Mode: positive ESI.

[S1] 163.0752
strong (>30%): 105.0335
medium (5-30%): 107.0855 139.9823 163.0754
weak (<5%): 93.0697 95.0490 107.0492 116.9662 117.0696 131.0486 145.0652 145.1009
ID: Composition C10H11O2+; not identified further. Retention 9.6 min.
Peak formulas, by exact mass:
- 105.0335 C7H5O+ loss of C3H6O
- 107.0855 C8H11+ loss of C2O2
- 163.0754 C10H11O2+ (precursor)

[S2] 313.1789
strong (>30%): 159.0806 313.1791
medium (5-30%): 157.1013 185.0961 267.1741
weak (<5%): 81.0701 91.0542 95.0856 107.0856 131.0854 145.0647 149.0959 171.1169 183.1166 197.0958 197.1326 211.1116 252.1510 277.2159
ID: Composition C20H25O3+; not identified further. Likely class: Prenol lipids. Retention 9.6 min.
Peak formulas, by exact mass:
- 95.0856 C7H11+
- 145.0647 C10H9O+ loss of C10H16O2
- 157.1013 C12H13+ loss of C8H12O3
- 159.0806 C11H11O+ loss of C9H14O2
- 185.0961 C13H13O+ loss of C7H12O2
- 197.0958 C14H13O+ loss of C6H12O2
- 211.1116 C15H15O+ loss of C5H10O2
- 267.1741 C19H23O+ loss of CH2O2
- 313.1791 C20H25O3+ (precursor)

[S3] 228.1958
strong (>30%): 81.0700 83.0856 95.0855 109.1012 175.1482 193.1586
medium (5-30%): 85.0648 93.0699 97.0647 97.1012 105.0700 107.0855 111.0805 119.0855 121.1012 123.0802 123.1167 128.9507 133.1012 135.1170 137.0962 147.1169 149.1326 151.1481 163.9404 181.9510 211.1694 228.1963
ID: Composition C13H26NO2+; not identified further. Likely class: Fatty Acyls. Retention 9.6 min.
Peak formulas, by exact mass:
- 81.0700 C6H9+ loss of C7H17NO2
- 83.0856 C6H11+ loss of C7H15NO2
- 85.0648 C5H9O+ loss of C8H17NO
- 93.0699 C7H9+ loss of C6H17NO2
- 95.0855 C7H11+ loss of C6H15NO2
- 97.0647 C6H9O+ loss of C7H17NO
- 97.1012 C7H13+ loss of C6H13NO2
- 105.0700 C8H9+ loss of C5H17NO2
- 107.0855 C8H11+ loss of C5H15NO2
- 109.1012 C8H13+ loss of C5H13NO2
- 111.0805 C7H11O+ loss of C6H15NO
- 119.0855 C9H11+ loss of C4H15NO2
- 121.1012 C9H13+ loss of C4H13NO2
- 123.0802 C8H11O+ loss of C5H15NO
- 123.1167 C9H15+ loss of C4H11NO2
- 133.1012 C10H13+ loss of C3H13NO2
- 135.1170 C10H15+ loss of C3H11NO2
- 147.1169 C11H15+ loss of C2H11NO2
- 149.1326 C11H17+ loss of C2H9NO2
- 151.1481 C11H19+ loss of C2H7NO2
- 175.1482 C13H19+ loss of 2 H2O + NH3
- 193.1586 C13H21O+ loss of H2O + NH3
- 211.1694 C13H23O2+ loss of NH3
- 228.1963 C13H26NO2+ (precursor)

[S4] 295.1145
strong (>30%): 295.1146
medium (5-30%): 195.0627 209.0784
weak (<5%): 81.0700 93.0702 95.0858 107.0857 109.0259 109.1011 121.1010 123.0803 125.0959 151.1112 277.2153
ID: Ion C13H20NaO6+, likely [M+Na]+ of C13H20O6; structure open. Retention 9.6 min.
Chance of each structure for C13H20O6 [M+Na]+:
- CCC1CC(=O)OC(C)CC(=O)OC(C)CC(=O)O1, p=0.17
- CC1CCC(=O)OC(C)CC(=O)OC(C)CC(=O)O1 (in silico), p=0.11
- not listed, p=0.72
Peak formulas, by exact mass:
- 93.0702 C7H9+
- 95.0858 C7H11+
- 107.0857 C8H11+ loss of C5H9NaO6
- 109.0259 C4H6NaO2+ loss of C9H14O4
- 195.0627 C8H12NaO4+ loss of C5H8O2
- 209.0784 C9H14NaO4+ loss of C4H6O2
- 295.1146 C13H20NaO6+ (precursor)

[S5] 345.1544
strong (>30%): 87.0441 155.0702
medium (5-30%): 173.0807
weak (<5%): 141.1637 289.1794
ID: Composition C16H25O8+; not identified further. Retention 9.6 min.
Peak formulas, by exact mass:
- 87.0441 C4H7O2+
- 155.0702 C8H11O3+ loss of C8H14O5
- 173.0807 C8H13O4+ loss of C8H12O4

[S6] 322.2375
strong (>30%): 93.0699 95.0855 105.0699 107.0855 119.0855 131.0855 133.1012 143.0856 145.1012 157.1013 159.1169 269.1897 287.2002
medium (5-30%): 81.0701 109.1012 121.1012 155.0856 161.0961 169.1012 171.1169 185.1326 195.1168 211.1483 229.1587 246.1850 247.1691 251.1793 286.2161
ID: Composition C19H32NO3+; not identified further. Retention 9.6 min.
Peak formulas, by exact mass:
- 81.0701 C6H9+
- 93.0699 C7H9+
- 95.0855 C7H11+
- 105.0699 C8H9+
- 107.0855 C8H11+
- 109.1012 C8H13+
- 119.0855 C9H11+
- 121.1012 C9H13+
- 131.0855 C10H11+ loss of C9H21NO3
- 133.1012 C10H13+ loss of C9H19NO3
- 143.0856 C11H11+ loss of C8H21NO3
- 145.1012 C11H13+ loss of C8H19NO3
- 155.0856 C12H11+ loss of C7H21NO3
- 157.1013 C12H13+ loss of C7H19NO3
- 159.1169 C12H15+ loss of C7H17NO3
- 161.0961 C11H13O+ loss of C8H19NO2
- 169.1012 C13H13+ loss of C6H19NO3
- 171.1169 C13H15+ loss of C6H17NO3
- 211.1483 C16H19+ loss of C3H13NO3
- 229.1587 C16H21O+ loss of C3H11NO2
- 246.1850 C16H24NO+ loss of C3H8O2
- 247.1691 C16H23O2+ loss of C3H9NO
- 251.1793 C19H23+ loss of H9NO3
- 269.1897 C19H25O+ loss of 2 H2O + NH3
- 286.2161 C19H28NO+ loss of 2 H2O
- 287.2002 C19H27O2+ loss of H2O + NH3

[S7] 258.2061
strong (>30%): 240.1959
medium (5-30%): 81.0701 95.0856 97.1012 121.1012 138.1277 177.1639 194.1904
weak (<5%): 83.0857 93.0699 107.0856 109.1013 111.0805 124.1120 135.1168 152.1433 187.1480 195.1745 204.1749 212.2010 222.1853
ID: Ion C14H28NO3+, likely [M+H]+ of C14H27NO3; structure open. Likely class: Fatty Acyls. Retention 9.6 min.
Chance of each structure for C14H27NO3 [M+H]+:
- 14-amino-14-oxotetradecanoic acid, NC(=O)CCCCCCCCCCCCC(=O)O (in silico), p=0.12
- 14-amino-7-oxotetradecanoic acid, NCCCCCCCC(=O)CCCCCC(=O)O, p=0.06
- not listed, p=0.82
Peak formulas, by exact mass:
- 81.0701 C6H9+ loss of C8H19NO3
- 83.0857 C6H11+ loss of C8H17NO3
- 95.0856 C7H11+ loss of C7H17NO3
- 97.1012 C7H13+ loss of C7H15NO3
- 107.0856 C8H11+ loss of C6H17NO3
- 109.1013 C8H13+ loss of C6H15NO3
- 121.1012 C9H13+ loss of C5H15NO3
- 135.1168 C10H15+ loss of C4H13NO3
- 138.1277 C9H16N+ loss of C5H12O3
- 177.1639 C13H21+ loss of CH7NO3
- 194.1904 C13H24N+ loss of CH2O2 + H2O
- 195.1745 C13H23O+ loss of CH5NO2
- 212.2010 C13H26NO+ loss of CH2O2
- 222.1853 C14H24NO+ loss of 2 H2O
- 240.1959 C14H26NO2+ loss of H2O

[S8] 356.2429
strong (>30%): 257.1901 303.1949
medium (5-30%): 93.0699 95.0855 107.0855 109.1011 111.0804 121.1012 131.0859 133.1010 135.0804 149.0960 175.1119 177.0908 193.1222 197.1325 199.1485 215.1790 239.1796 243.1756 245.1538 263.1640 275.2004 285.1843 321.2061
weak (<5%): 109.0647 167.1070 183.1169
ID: Ion C19H34NO5+, likely [M+NH4]+ of C19H30O5; structure open. Retention 9.7 min.
Peak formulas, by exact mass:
- 93.0699 C7H9+
- 95.0855 C7H11+
- 107.0855 C8H11+
- 109.0647 C7H9O+
- 109.1011 C8H13+
- 111.0804 C7H11O+
- 121.1012 C9H13+
- 131.0859 C10H11+
- 133.1010 C10H13+
- 135.0804 C9H11O+
- 149.0960 C10H13O+
- 167.1070 C10H15O2+ loss of C9H19NO3
- 175.1119 C12H15O+ loss of C7H19NO4
- 177.0908 C11H13O2+ loss of C8H21NO3
- 183.1169 C14H15+ loss of C5H19NO5
- 193.1222 C12H17O2+ loss of C7H17NO3
- 215.1790 C16H23+ loss of C3H11NO5
- 239.1796 C18H23+ loss of CH11NO5
- 243.1756 C17H23O+ loss of C2H11NO4
- 245.1538 C16H21O2+ loss of C3H13NO3
- 257.1901 C18H25O+ loss of CH9NO4
- 263.1640 C16H23O3+ loss of C3H11NO2
- 275.2004 C18H27O2+ loss of CH7NO3
- 285.1843 C19H25O2+ loss of H9NO3
- 303.1949 C19H27O3+ loss of 2 H2O + NH3
- 321.2061 C19H29O4+ loss of H2O + NH3

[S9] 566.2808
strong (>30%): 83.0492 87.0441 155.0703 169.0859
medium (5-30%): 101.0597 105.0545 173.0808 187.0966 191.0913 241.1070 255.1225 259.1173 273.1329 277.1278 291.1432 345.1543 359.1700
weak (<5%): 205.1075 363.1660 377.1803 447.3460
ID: Ion C25H44NO13+, likely [M+NH4]+ of C25H40O13; structure open. Likely class: Carboxylic acids and derivatives. Retention 9.7 min.
Peak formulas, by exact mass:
- 83.0492 C5H7O+
- 87.0441 C4H7O2+
- 101.0597 C5H9O2+
- 105.0545 C4H9O3+
- 155.0703 C8H11O3+
- 169.0859 C9H13O3+
- 173.0808 C8H13O4+
- 187.0966 C9H15O4+
- 191.0913 C8H15O5+
- 241.1070 C12H17O5+
- 255.1225 C13H19O5+
- 259.1173 C12H19O6+
- 273.1329 C13H21O6+
- 277.1278 C12H21O7+
- 291.1432 C13H23O7+
- 345.1543 C16H25O8+
- 359.1700 C17H27O8+
- 377.1803 C17H29O9+ loss of C8H15NO4

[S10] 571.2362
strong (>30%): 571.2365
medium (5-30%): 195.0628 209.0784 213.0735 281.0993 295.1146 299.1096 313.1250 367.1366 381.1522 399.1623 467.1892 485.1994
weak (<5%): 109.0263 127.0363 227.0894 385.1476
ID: Ion C25H40NaO13+, likely [M+Na]+ of C25H40O13; structure open. Likely class: Carboxylic acids and derivatives. Retention 9.7 min.
Chance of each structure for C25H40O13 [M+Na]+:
- COC(=O)CC(C)OC(=O)CC(C)OC(=O)CC(C)OC(=O)CC(C)OC(=O)CC(C)OC(=O)CC(C)O (in silico), p=0.08
- CCC(O)C(=O)OC(CC)C(=O)OC(CC)C(=O)OC(CC)C(=O)OC(CC)C(=O)OC(CC)C(=O)OC, p=0.05
- not listed, p=0.87
Peak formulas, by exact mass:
- 195.0628 C8H12NaO4+
- 209.0784 C9H14NaO4+
- 213.0735 C8H14NaO5+
- 227.0894 C9H16NaO5+
- 281.0993 C12H18NaO6+
- 295.1146 C13H20NaO6+
- 299.1096 C12H20NaO7+
- 313.1250 C13H22NaO7+
- 399.1623 C17H28NaO9+ loss of C8H12O4
- 571.2365 C25H40NaO13+ (precursor)

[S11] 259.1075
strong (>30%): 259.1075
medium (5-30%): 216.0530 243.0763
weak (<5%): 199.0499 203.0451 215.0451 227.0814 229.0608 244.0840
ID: Ion formula probably C14H15N2O3+. Retention 9.7 min.
Peak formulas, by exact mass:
- 199.0499 C11H7N2O2+ loss of C3H8O
- 203.0451 C10H7N2O3+ loss of C4H8
- 215.0451 C11H7N2O3+ loss of C3H8
- 216.0530 C11H8N2O3+•
- 227.0814 C13H11N2O2+ loss of CH4O
- 229.0608 C12H9N2O3+ loss of C2H6
- 243.0763 C13H11N2O3+ loss of CH4
- 244.0840 C13H12N2O3+•
- 259.1075 C14H15N2O3+ (precursor)

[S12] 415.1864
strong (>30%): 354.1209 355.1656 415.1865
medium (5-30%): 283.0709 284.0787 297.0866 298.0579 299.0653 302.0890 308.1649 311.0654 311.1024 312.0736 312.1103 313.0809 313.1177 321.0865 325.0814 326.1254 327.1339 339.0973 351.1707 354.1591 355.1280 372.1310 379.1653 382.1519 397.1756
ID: Ion C22H27N2O6+, likely [M+H]+ of C22H26N2O6; structure open. Retention 9.7 min.
Peak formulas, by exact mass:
- 283.0709 C15H11N2O4+ loss of C7H16O2
- 284.0787 C15H12N2O4+•
- 297.0866 C16H13N2O4+ loss of C6H14O2
- 298.0579 C15H10N2O5+•
- 299.0653 C15H11N2O5+ loss of C7H16O
- 302.0890 C15H14N2O5+•
- 308.1649 C20H22NO2+ loss of C2H5NO4
- 311.1024 C17H15N2O4+ loss of C5H12O2
- 312.0736 C16H12N2O5+•
- 312.1103 C17H16N2O4+•
- 313.0809 C16H13N2O5+ loss of C6H14O
- 313.1177 C17H17N2O4+ loss of C5H10O2
- 326.1254 C18H18N2O4+•
- 327.1339 C18H19N2O4+ loss of C4H8O2
- 351.1707 C21H23N2O3+ loss of CH2O2 + H2O
- 354.1209 C19H18N2O5+•
- 354.1591 C20H22N2O4+•
- 355.1280 C19H19N2O5+ loss of C3H8O
- 355.1656 C20H23N2O4+ loss of C2H4O2
- 372.1310 C19H20N2O6+•
- 379.1653 C22H23N2O4+ loss of 2 H2O
- 382.1519 C21H22N2O5+•
- 397.1756 C22H25N2O5+ loss of H2O
- 415.1865 C22H27N2O6+ (precursor)

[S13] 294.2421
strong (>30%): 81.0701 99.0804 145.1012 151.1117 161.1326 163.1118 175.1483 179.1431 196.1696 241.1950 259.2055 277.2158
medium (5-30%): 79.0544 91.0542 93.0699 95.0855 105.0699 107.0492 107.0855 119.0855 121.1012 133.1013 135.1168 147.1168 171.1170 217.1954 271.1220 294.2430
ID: Composition C18H32NO2+; not identified further. Retention 9.8 min.
Peak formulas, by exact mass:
- 79.0544 C6H7+
- 81.0701 C6H9+
- 91.0542 C7H7+
- 93.0699 C7H9+
- 95.0855 C7H11+ loss of C11H21NO2
- 99.0804 C6H11O+ loss of C12H21NO
- 105.0699 C8H9+ loss of C10H23NO2
- 107.0492 C7H7O+ loss of C11H25NO
- 107.0855 C8H11+ loss of C10H21NO2
- 119.0855 C9H11+ loss of C9H21NO2
- 121.1012 C9H13+ loss of C9H19NO2
- 133.1013 C10H13+ loss of C8H19NO2
- 135.1168 C10H15+ loss of C8H17NO2
- 145.1012 C11H13+ loss of C7H19NO2
- 147.1168 C11H15+ loss of C7H17NO2
- 151.1117 C10H15O+ loss of C8H17NO
- 161.1326 C12H17+ loss of C6H15NO2
- 163.1118 C11H15O+ loss of C7H17NO
- 175.1483 C13H19+ loss of C5H13NO2
- 179.1431 C12H19O+ loss of C6H13NO
- 196.1696 C12H22NO+ loss of C6H10O
- 217.1954 C16H25+ loss of C2H7NO2
- 241.1950 C18H25+ loss of 2 H2O + NH3
- 259.2055 C18H27O+ loss of H2O + NH3
- 277.2158 C18H29O2+ loss of NH3
- 294.2430 C18H32NO2+ (precursor)

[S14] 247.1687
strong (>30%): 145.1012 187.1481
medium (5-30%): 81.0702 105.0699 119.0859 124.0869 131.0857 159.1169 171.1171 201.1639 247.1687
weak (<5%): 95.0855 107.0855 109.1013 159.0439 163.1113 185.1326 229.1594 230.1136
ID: Composition C16H23O2+; not identified further. Retention 9.8 min.
Peak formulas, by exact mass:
- 81.0702 C6H9+ loss of C10H14O2
- 95.0855 C7H11+ loss of C9H12O2
- 105.0699 C8H9+ loss of C8H14O2
- 107.0855 C8H11+ loss of C8H12O2
- 119.0859 C9H11+ loss of C7H12O2
- 131.0857 C10H11+ loss of C6H12O2
- 145.1012 C11H13+ loss of C5H10O2
- 159.1169 C12H15+ loss of C4H8O2
- 171.1171 C13H15+ loss of C3H8O2
- 187.1481 C14H19+ loss of C2H4O2
- 201.1639 C15H21+ loss of CH2O2
- 229.1594 C16H21O+ loss of H2O
- 247.1687 C16H23O2+ (precursor)

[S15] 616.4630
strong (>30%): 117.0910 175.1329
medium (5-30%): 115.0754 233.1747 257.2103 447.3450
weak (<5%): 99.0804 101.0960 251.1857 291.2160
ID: [M+NH4]+ of C30H62O11: PPG (10), CC(O)COC(C)COC(C)COC(C)COC(C)COC(C)COC(C)COC(C)COC(C)COC(C)CO, or an isomer much like it. Likely class: Organooxygen compounds. Retention 9.8 min.
Chance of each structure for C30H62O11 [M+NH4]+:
- PPG (10), CC(O)COC(C)COC(C)COC(C)COC(C)COC(C)COC(C)COC(C)COC(C)COC(C)CO, p=0.48
- CC(O)COC(C)COC(C)COC(C)COC(C)COCC(C)OCC(C)OCC(C)OCC(C)OCC(C)O, p=0.10
- not listed, p=0.42
Peak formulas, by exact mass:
- 115.0754 C6H11O2+
- 117.0910 C6H13O2+
- 175.1329 C9H19O3+
- 233.1747 C12H25O4+
- 257.2103 C15H29O3+

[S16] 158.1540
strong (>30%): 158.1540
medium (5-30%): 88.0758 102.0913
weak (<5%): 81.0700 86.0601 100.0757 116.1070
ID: Ion C9H20NO+, likely [M+H]+ of C9H19NO; structure open. Retention 9.8 min.
Chance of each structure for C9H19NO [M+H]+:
- Nonanamide, CCCCCCCCC(N)=O, p=0.30
- not listed, p=0.70
Peak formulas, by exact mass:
- 88.0758 C4H10NO+ loss of C5H10
- 102.0913 C5H12NO+ loss of C4H8
- 116.1070 C6H14NO+ loss of C3H6
- 158.1540 C9H20NO+ (precursor)

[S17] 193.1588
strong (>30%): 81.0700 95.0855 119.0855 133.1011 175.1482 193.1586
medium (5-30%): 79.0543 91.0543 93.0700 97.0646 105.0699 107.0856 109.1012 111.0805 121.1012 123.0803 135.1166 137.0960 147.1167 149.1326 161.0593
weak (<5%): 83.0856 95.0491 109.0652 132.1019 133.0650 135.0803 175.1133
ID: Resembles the [M+H-2H2O]+ spectrum of 12-Hydroxy lauric acid (O=C(O)CCCCCCCCCCCO, m/z 181.1587); the precursor differs by +C. Ion formula C13H21O+. Treat the relationship as a lead only. Retention 9.8 min.
Peak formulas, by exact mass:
- 79.0543 C6H7+ loss of C7H14O
- 81.0700 C6H9+ loss of C7H12O
- 83.0856 C6H11+ loss of C7H10O
- 91.0543 C7H7+ loss of C6H14O
- 93.0700 C7H9+ loss of C6H12O
- 95.0491 C6H7O+ loss of C7H14
- 95.0855 C7H11+ loss of C6H10O
- 97.0646 C6H9O+ loss of C7H12
- 105.0699 C8H9+ loss of C5H12O
- 107.0856 C8H11+ loss of C5H10O
- 109.0652 C7H9O+ loss of C6H12
- 109.1012 C8H13+ loss of C5H8O
- 111.0805 C7H11O+ loss of C6H10
- 119.0855 C9H11+ loss of C4H10O
- 121.1012 C9H13+ loss of C4H8O
- 123.0803 C8H11O+ loss of C5H10
- 133.1011 C10H13+ loss of C3H8O
- 135.1166 C10H15+ loss of C3H6O
- 137.0960 C9H13O+ loss of C4H8
- 147.1167 C11H15+ loss of C2H6O
- 149.1326 C11H17+ loss of C2H4O
- 175.1482 C13H19+ loss of H2O
- 193.1586 C13H21O+ (precursor)

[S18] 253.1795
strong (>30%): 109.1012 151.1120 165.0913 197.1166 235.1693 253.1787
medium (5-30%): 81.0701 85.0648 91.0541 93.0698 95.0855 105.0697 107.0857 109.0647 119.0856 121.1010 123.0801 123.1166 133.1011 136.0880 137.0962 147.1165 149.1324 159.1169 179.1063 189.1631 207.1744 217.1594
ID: Composition C15H25O3+; not identified further. Retention 9.8 min.
Peak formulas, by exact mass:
- 81.0701 C6H9+ loss of C9H16O3
- 85.0648 C5H9O+ loss of C10H16O2
- 91.0541 C7H7+ loss of C8H18O3
- 93.0698 C7H9+ loss of C8H16O3
- 95.0855 C7H11+ loss of C8H14O3
- 105.0697 C8H9+ loss of C7H16O3
- 107.0857 C8H11+ loss of C7H14O3
- 109.0647 C7H9O+ loss of C8H16O2
- 109.1012 C8H13+ loss of C7H12O3
- 119.0856 C9H11+ loss of C6H14O3
- 121.1010 C9H13+ loss of C6H12O3
- 123.0801 C8H11O+ loss of C7H14O2
- 123.1166 C9H15+ loss of C6H10O3
- 133.1011 C10H13+ loss of C5H12O3
- 137.0962 C9H13O+ loss of C6H12O2
- 147.1165 C11H15+ loss of C4H10O3
- 149.1324 C11H17+ loss of C4H8O3
- 151.1120 C10H15O+ loss of C5H10O2
- 159.1169 C12H15+ loss of C3H10O3
- 165.0913 C10H13O2+ loss of C5H12O
- 179.1063 C11H15O2+ loss of C4H10O
- 189.1631 C14H21+ loss of CH2O2 + H2O
- 197.1166 C11H17O3+ loss of C4H8
- 207.1744 C14H23O+ loss of CH2O2
- 217.1594 C15H21O+ loss of 2 H2O
- 235.1693 C15H23O2+ loss of H2O
- 253.1787 C15H25O3+ (precursor)

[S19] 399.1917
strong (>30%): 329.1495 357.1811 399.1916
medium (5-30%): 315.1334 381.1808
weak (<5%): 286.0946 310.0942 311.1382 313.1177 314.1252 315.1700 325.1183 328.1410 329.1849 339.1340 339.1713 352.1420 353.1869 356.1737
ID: Ion C22H27N2O5+, likely [M+H]+ of C22H26N2O5; structure open. Retention 9.8 min.
Peak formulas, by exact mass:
- 313.1177 C17H17N2O4+ loss of C5H10O
- 315.1334 C17H19N2O4+ loss of C5H8O
- 329.1495 C18H21N2O4+ loss of C4H6O
- 339.1340 C19H19N2O4+ loss of C3H8O
- 357.1811 C20H25N2O4+ loss of C2H2O
- 381.1808 C22H25N2O4+ loss of H2O
- 399.1916 C22H27N2O5+ (precursor)

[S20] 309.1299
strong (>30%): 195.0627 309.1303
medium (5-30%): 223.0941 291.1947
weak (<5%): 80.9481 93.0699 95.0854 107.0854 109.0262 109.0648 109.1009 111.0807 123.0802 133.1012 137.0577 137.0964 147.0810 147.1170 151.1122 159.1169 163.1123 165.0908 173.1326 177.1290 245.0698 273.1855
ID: Ion C14H22NaO6+, likely [M+Na]+ of C14H22O6; structure open. Retention 9.8 min.
Peak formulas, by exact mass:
- 93.0699 C7H9+
- 95.0854 C7H11+
- 107.0854 C8H11+
- 109.1009 C8H13+
- 133.1012 C10H13+ loss of C4H9NaO6
- 195.0627 C8H12NaO4+ loss of C6H10O2
- 223.0941 C10H16NaO4+ loss of C4H6O2
- 309.1303 C14H22NaO6+ (precursor)

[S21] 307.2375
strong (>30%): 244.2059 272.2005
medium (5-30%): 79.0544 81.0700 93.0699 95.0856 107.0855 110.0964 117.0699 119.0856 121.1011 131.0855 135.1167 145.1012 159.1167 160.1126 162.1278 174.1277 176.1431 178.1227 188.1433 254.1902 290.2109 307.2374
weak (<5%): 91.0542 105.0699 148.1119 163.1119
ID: Composition C18H31N2O2+; not identified further. Retention 9.9 min.
Chance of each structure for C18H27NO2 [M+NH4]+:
- N#CCCCCC=CCC=CCC=CCCCCC(=O)O (in silico), p=0.15
- not listed, p=0.85
Peak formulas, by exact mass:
- 79.0544 C6H7+
- 81.0700 C6H9+
- 91.0542 C7H7+
- 93.0699 C7H9+
- 95.0856 C7H11+
- 105.0699 C8H9+
- 107.0855 C8H11+
- 110.0964 C7H12N+ loss of C11H19NO2
- 117.0699 C9H9+ loss of C9H22N2O2
- 119.0856 C9H11+ loss of C9H20N2O2
- 121.1011 C9H13+ loss of C9H18N2O2
- 131.0855 C10H11+ loss of C8H20N2O2
- 135.1167 C10H15+ loss of C8H16N2O2
- 145.1012 C11H13+ loss of C7H18N2O2
- 148.1119 C10H14N+ loss of C8H17NO2
- 159.1167 C12H15+ loss of C6H16N2O2
- 160.1126 C11H14N+ loss of C7H17NO2
- 162.1278 C11H16N+ loss of C7H15NO2
- 163.1119 C11H15O+ loss of C7H16N2O
- 174.1277 C12H16N+ loss of C6H15NO2
- 176.1431 C12H18N+ loss of C6H13NO2
- 178.1227 C11H16NO+ loss of C7H15NO
- 188.1433 C13H18N+ loss of C5H13NO2
- 244.2059 C17H26N+ loss of CH5NO2
- 254.1902 C18H24N+ loss of 2 H2O + NH3
- 272.2005 C18H26NO+ loss of H2O + NH3
- 290.2109 C18H28NO2+ loss of NH3
- 307.2374 C18H31N2O2+ (precursor)

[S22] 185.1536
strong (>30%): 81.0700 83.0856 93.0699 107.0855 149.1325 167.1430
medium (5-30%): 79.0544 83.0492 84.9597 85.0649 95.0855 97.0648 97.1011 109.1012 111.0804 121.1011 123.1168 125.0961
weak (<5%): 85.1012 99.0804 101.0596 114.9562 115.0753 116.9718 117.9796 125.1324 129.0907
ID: Neutral formula C11H20O2 ([M+H]+); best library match delta-Undecalactone, SMILES CCCCCCC1CCCC(=O)O1. Alternative with the same formula: gamma-Undecalactone (CCCCCCCC1CCC(=O)O1). Compound class: Organoheterocyclic compounds > Lactones. Retention 9.9 min.
Peak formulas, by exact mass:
- 81.0700 C6H9+ loss of C5H12O2
- 83.0856 C6H11+ loss of C5H10O2
- 93.0699 C7H9+ loss of C4H12O2
- 95.0855 C7H11+ loss of C4H10O2
- 97.0648 C6H9O+ loss of C5H12O
- 107.0855 C8H11+ loss of C3H10O2
- 109.1012 C8H13+ loss of C3H8O2
- 111.0804 C7H11O+ loss of C4H10O
- 121.1011 C9H13+ loss of C2H8O2
- 123.1168 C9H15+ loss of C2H6O2
- 125.0961 C8H13O+ loss of C3H8O
- 149.1325 C11H17+ loss of 2 H2O
- 167.1430 C11H19O+ loss of H2O
